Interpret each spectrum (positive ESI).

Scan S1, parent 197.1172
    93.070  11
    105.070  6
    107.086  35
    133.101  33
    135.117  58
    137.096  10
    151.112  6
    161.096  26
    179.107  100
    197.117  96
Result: Neutral formula C11H16O3 ([M+H]+); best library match Loliolide, SMILES CC1(C)CC(O)CC2(C)OC(=O)C=C12. Stereochemistry is not determined. Compound class: Benzofurans. Retention 298 s.
Peaks:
- 197.117: C11H17O3+ precursor
- 179.107: C11H15O2+ (H2O lost)
- 161.096: C11H13O+ (2 H2O lost)
- 151.112: C10H15O+ (CH2O2 lost)
- 137.096: C9H13O+ (C2H4O2 lost)
- 135.117: C10H15+ (CH2O3 lost)
- 133.101: C10H13+ (CH2O2 + H2O lost)
- 107.086: C8H11+ (C3H6O3 lost)
- 105.070: C8H9+ (C3H8O3 lost)
- 93.070: C7H9+ (C4H8O3 lost)

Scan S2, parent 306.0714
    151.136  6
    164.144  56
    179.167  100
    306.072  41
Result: Unknown. Retention 299 s.

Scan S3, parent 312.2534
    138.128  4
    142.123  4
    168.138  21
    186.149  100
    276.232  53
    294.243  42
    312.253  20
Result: C18H34NO3+; most likely C18H33NO3 as [M+H]+. No structure assigned. Retention 301 s.
Peaks:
- 312.253: C18H34NO3+ precursor
- 294.243: C18H32NO2+ (H2O lost)
- 276.232: C18H30NO+ (2 H2O lost)
- 186.149: C10H20NO2+ (C8H14O lost)
- 168.138: C10H18NO+ (C8H16O2 lost)
- 138.128: C9H16N+ (C9H18O3 lost)

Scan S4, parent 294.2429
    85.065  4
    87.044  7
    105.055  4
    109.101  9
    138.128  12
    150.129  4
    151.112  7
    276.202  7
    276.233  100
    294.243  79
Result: Ion formula C18H32NO2+; adduct and structure open. Retention 302 s.
Peaks:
- 294.243: C18H32NO2+ precursor
- 276.233: C18H30NO+ (H2O lost)
- 151.112: C10H15O+ (C8H17NO lost)
- 138.128: C9H16N+ (C9H16O2 lost)
- 109.101: C8H13+ (C10H19NO2 lost)
- 87.044: C4H7O2+
- 85.065: C5H9O+

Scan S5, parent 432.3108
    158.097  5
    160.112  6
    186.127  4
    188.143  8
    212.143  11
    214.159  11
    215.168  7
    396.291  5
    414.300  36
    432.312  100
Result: Ion formula C26H42NO4+; adduct and structure open. Retention 313 s.
Peaks:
- 432.312: C26H42NO4+ precursor
- 414.300: C26H40NO3+ (H2O lost)
- 396.291: C26H38NO2+ (2 H2O lost)
- 215.168: C15H21N+•
- 214.159: C15H20N+
- 212.143: C15H18N+
- 188.143: C13H18N+
- 186.127: C13H16N+
- 160.112: C11H14N+
- 158.097: C11H12N+

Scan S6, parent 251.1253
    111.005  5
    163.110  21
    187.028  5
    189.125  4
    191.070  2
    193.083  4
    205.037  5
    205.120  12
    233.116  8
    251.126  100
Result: C12H20NaO4+; most likely C12H20O4 as [M+Na]+. No structure assigned. Retention 316 s.
Peaks:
- 251.126: C12H20NaO4+ precursor
- 205.120: C11H18NaO2+ (CH2O2 lost)
- 193.083: C9H14NaO3+ (C3H6O lost)
- 189.125: C11H18NaO+ (CH2O3 lost)
- 163.110: C9H16NaO+ (C3H4O3 lost)
- 111.005: C3H4NaO3+ (C9H16O lost)

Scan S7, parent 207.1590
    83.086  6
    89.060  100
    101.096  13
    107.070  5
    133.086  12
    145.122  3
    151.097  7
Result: Triethylene glycol monobutyl ether, CCCCOCCOCCOCCO; C10H22O4, [M+H]+. No standard was run. Likely class: Organooxygen compounds. Retention 319 s.
Peaks:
- 151.097: C6H15O4+ (C4H8 lost)
- 133.086: C6H13O3+ (C4H10O lost)
- 107.070: C4H11O3+ (C6H12O lost)
- 101.096: C6H13O+ (C4H10O3 lost)
- 89.060: C4H9O2+ (C6H14O2 lost)
- 83.086: C6H11+ (C4H12O4 lost)
Structure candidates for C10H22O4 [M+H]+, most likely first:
- Triethylene glycol monobutyl ether, CCCCOCCOCCOCCO 0.98
- none of these 0.02

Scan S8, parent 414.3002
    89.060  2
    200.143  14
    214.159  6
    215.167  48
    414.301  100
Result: Tentative composition C26H40NO3+. Retention 355 s.
Peaks:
- 414.301: C26H40NO3+ precursor
- 215.167: C15H21N+•
- 214.159: C15H20N+
- 200.143: C14H18N+

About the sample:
Source given for the study: environmental samples
MS platform: Q Exactive
Setting: oxycline
Method: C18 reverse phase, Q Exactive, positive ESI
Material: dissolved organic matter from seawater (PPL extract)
Extract: solid phase extraction (PPL), methanol
Dataset: Lab ETNP 2017 and 2018
MassIVE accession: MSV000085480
